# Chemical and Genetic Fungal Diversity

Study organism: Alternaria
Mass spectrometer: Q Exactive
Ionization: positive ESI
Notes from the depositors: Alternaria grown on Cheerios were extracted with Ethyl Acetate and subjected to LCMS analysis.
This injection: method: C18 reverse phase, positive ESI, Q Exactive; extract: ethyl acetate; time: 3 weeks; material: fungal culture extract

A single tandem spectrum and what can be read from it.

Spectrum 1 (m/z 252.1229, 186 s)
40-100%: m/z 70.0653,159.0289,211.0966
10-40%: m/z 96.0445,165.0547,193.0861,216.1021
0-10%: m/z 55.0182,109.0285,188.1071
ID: Ion formula C13H18NO4+; adduct and structure open. Confidence 0.99.
Peak formulas, by exact mass: 55.0182 = C3H3O+; 70.0653 = C4H8N+; 96.0445 = C5H6NO+; 109.0285 = C6H5O2+; 165.0547 = C9H9O3+ loss of C4H9NO; 188.1071 = C12H14NO+ loss of CH2O2 + H2O; 193.0861 = C11H13O3+ loss of C2H5NO; 211.0966 = C11H15O4+ loss of C2H3N; 216.1021 = C13H14NO2+ loss of 2 H2O
